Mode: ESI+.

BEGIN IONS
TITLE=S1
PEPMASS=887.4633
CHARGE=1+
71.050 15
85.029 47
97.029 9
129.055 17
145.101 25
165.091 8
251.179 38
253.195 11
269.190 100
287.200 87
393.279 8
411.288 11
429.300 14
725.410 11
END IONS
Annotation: Likely formula C44H70O18 ([M+H]+, ion C44H71O18+). Class: Steroids and steroid derivatives. (p = 0.92). Retention 4.5 min.
Fragment ions: m/z 71.050 C4H7O+; m/z 85.029 C4H5O2+; m/z 97.029 C5H5O2+; m/z 129.055 C6H9O3+; m/z 145.101 C11H13+; m/z 165.091 C10H13O2+; m/z 251.179 C19H23+; m/z 253.195 C19H25+; m/z 269.190 C19H25O+; m/z 287.200 C19H27O2+; m/z 393.279 C27H37O2+; m/z 411.288 C27H39O3+; m/z 429.300 C27H41O4+; m/z 725.410 C38H61O13+

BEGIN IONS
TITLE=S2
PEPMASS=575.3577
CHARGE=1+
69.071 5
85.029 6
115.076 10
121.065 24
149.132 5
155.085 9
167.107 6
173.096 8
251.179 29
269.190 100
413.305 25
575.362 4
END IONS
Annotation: The ion is C33H51O8+. (p = 0.99). Retention 4.5 min.
Fragment ions: m/z 69.071 C5H9+; m/z 85.029 C4H5O2+; m/z 115.076 C6H11O2+; m/z 121.065 C8H9O+; m/z 149.132 C11H17+; m/z 155.085 C12H11+; m/z 167.107 C10H15O2+; m/z 173.096 C12H13O+; m/z 251.179 C19H23+; m/z 269.190 C19H25O+; m/z 413.305 C27H41O3+; m/z 575.362 C33H51O8+ precursor

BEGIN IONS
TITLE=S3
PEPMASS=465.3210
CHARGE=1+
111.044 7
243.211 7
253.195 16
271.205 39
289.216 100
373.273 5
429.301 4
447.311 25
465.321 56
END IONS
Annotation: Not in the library, but it fragments like Chlorogenin (CC1CCC2(OC1)OC1CC3C4CC(O)C5CC(O)CCC5(C)C4CCC3(C)C1C2C) offset by +31.9898 = +O2. 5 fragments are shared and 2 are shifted. Likely C27H44O6, observed as [M+H]+. Treat the relationship as a lead only. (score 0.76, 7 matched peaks). Retention 4.6 min.
Fragment ions: m/z 253.195 C19H25+; m/z 271.205 C19H27O+; m/z 289.216 C19H29O2+; m/z 429.301 C27H41O4+ (loss of 2 H2O); m/z 447.311 C27H43O5+ (loss of H2O); m/z 465.321 C27H45O6+ precursor

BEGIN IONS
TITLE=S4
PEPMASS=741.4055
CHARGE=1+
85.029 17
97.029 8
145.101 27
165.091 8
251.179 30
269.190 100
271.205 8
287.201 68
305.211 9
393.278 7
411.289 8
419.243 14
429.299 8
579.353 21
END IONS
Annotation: Likely formula C38H60O14 ([M+H]+, ion C38H61O14+). Class: Steroids and steroid derivatives. (p = 0.93). Retention 4.6 min.
Fragment ions: m/z 85.029 C4H5O2+; m/z 97.029 C5H5O2+; m/z 145.101 C11H13+; m/z 165.091 C10H13O2+; m/z 251.179 C19H23+; m/z 269.190 C19H25O+; m/z 271.205 C19H27O+; m/z 287.201 C19H27O2+; m/z 305.211 C19H29O3+; m/z 393.278 C27H37O2+; m/z 411.289 C27H39O3+; m/z 419.243 C24H35O6+; m/z 429.299 C27H41O4+; m/z 579.353 C32H51O9+

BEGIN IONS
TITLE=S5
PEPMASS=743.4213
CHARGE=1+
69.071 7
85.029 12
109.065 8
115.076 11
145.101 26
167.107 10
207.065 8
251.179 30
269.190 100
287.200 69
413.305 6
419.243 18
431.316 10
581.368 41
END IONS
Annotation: Likely formula C38H62O14 ([M+H]+, ion C38H63O14+). Class: Steroids and steroid derivatives. (p = 0.90). Retention 4.6 min.
Fragment ions: m/z 69.071 C5H9+; m/z 85.029 C4H5O2+; m/z 109.065 C7H9O+; m/z 115.076 C6H11O2+; m/z 145.101 C11H13+; m/z 167.107 C10H15O2+; m/z 207.065 C11H11O4+; m/z 251.179 C19H23+; m/z 269.190 C19H25O+; m/z 287.200 C19H27O2+; m/z 413.305 C27H41O3+; m/z 419.243 C24H35O6+; m/z 431.316 C27H43O4+; m/z 581.368 C32H53O9+

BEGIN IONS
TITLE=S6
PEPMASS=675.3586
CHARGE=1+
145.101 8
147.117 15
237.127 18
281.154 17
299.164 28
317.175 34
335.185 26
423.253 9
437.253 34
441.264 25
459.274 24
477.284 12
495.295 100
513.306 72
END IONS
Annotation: Likely formula C33H54O14 ([M+H]+, ion C33H55O14+). (p = 0.92). Retention 4.7 min.
Fragment ions: m/z 145.101 C11H13+; m/z 147.117 C11H15+; m/z 237.127 C17H17O+; m/z 281.154 C19H21O2+; m/z 299.164 C19H23O3+; m/z 317.175 C19H25O4+; m/z 335.185 C19H27O5+; m/z 437.253 C24H37O7+; m/z 477.284 C27H41O7+; m/z 495.295 C27H43O8+; m/z 513.306 C27H45O9+

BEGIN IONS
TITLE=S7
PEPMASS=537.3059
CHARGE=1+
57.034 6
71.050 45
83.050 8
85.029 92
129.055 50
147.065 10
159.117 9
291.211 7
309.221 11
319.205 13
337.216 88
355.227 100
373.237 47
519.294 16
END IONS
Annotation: Level 2: Desglucouzarin | C29H44O9 | [M+H]+ | CC12CCC(OC3OC(CO)C(O)C(O)C3O)CC1CCC1C2CCC2(C)C(C3=CC(=O)OC3)CCC12O A positional isomer or stereoisomer could give the same spectrum. Belongs to Steroids and steroid derivatives. Retention 4.7 min.
Fragment ions: m/z 57.034 C3H5O+; m/z 71.050 C4H7O+; m/z 83.050 C5H7O+; m/z 85.029 C4H5O2+; m/z 129.055 C6H9O3+; m/z 147.065 C6H11O4+; m/z 159.117 C12H15+; m/z 291.211 C22H27+; m/z 309.221 C22H29O+; m/z 355.227 C23H31O3+; m/z 373.237 C23H33O4+; m/z 519.294 C29H43O8+ (loss of H2O)

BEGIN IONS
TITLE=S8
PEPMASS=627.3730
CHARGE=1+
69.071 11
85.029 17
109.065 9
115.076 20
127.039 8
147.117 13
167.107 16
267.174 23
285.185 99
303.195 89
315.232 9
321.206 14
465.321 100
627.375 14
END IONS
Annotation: The ion is C33H55O11+. Class: Steroids and steroid derivatives. (p = 1.00). Retention 4.7 min.
Fragment ions: m/z 69.071 C5H9+; m/z 85.029 C4H5O2+; m/z 109.065 C7H9O+; m/z 115.076 C6H11O2+; m/z 127.039 C6H7O3+; m/z 147.117 C11H15+; m/z 167.107 C10H15O2+; m/z 267.174 C19H23O+; m/z 285.185 C19H25O2+; m/z 303.195 C19H27O3+; m/z 315.232 C21H31O2+; m/z 321.206 C19H29O4+; m/z 465.321 C27H45O6+; m/z 627.375 C33H55O11+ precursor

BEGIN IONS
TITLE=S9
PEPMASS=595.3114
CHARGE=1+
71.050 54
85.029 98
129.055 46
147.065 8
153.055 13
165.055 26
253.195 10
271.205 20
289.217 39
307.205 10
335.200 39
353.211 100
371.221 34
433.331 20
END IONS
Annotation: Likely formula C31H46O11 ([M+H]+, ion C31H47O11+). Class: Steroids and steroid derivatives. (p = 0.92). Retention 4.7 min.
Fragment ions: m/z 71.050 C4H7O+; m/z 85.029 C4H5O2+; m/z 129.055 C6H9O3+; m/z 147.065 C6H11O4+; m/z 153.055 C8H9O3+; m/z 165.055 C9H9O3+; m/z 253.195 C19H25+; m/z 271.205 C19H27O+; m/z 289.217 C19H29O2+; m/z 307.205 C22H27O+; m/z 353.211 C23H29O3+; m/z 371.221 C23H31O4+; m/z 433.331 C27H45O4+
Structure candidates for C31H46O11 [M+H]+, most likely first: CC(=O)OC1CC2(O)C3CCC4(O)CC(OC5OC(C)C(O)C(O)C5O)CCC4(C)C3CCC2(C)C1C1=CC(=O)OC1 (in silico) (0.13); other (0.87)

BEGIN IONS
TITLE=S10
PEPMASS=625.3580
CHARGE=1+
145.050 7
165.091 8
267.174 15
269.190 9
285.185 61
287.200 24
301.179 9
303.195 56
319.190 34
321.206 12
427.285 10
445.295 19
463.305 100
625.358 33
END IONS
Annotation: The ion is C33H53O11+. Class: Steroids and steroid derivatives. (p = 1.00). Retention 4.8 min.
Fragment ions: m/z 145.050 C6H9O4+; m/z 165.091 C10H13O2+; m/z 267.174 C19H23O+; m/z 269.190 C19H25O+; m/z 285.185 C19H25O2+; m/z 287.200 C19H27O2+; m/z 301.179 C19H25O3+; m/z 303.195 C19H27O3+; m/z 319.190 C19H27O4+; m/z 321.206 C19H29O4+; m/z 427.285 C27H39O4+; m/z 445.295 C27H41O5+; m/z 463.305 C27H43O6+; m/z 625.358 C33H53O11+ precursor

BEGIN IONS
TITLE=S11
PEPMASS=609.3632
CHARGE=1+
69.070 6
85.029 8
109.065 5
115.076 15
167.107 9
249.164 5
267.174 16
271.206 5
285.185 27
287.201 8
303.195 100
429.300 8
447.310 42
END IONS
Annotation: Likely formula C33H52O10 ([M+H]+, ion C33H53O10+). (p = 0.78). Retention 4.8 min.
Fragment ions: m/z 69.070 C5H9+; m/z 85.029 C4H5O2+; m/z 109.065 C7H9O+; m/z 115.076 C6H11O2+; m/z 167.107 C10H15O2+; m/z 249.164 C19H21+; m/z 267.174 C19H23O+; m/z 271.206 C19H27O+; m/z 285.185 C19H25O2+; m/z 287.201 C19H27O2+; m/z 303.195 C19H27O3+; m/z 429.300 C27H41O4+; m/z 447.310 C27H43O5+

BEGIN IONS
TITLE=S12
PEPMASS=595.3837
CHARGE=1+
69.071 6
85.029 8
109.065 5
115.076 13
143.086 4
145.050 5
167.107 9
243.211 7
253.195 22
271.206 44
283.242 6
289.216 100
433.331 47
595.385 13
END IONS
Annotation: Likely formula C33H54O9 ([M+H]+, ion C33H55O9+). (p = 0.90). Retention 4.8 min.
Fragment ions: m/z 69.071 C5H9+; m/z 85.029 C4H5O2+; m/z 109.065 C7H9O+; m/z 115.076 C6H11O2+; m/z 143.086 C11H11+; m/z 145.050 C6H9O4+; m/z 167.107 C10H15O2+; m/z 243.211 C18H27+; m/z 253.195 C19H25+; m/z 271.206 C19H27O+; m/z 283.242 C21H31+; m/z 289.216 C19H29O2+; m/z 433.331 C27H45O4+; m/z 595.385 C33H55O9+ precursor

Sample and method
Species: Rohdea japonica
MS platform: Orbitrap Fusion
Study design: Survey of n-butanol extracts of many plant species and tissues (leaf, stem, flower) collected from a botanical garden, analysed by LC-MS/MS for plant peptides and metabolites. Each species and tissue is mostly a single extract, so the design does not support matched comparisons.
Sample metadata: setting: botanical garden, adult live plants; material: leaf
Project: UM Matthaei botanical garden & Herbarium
Keywords: Plant peptides
Accession: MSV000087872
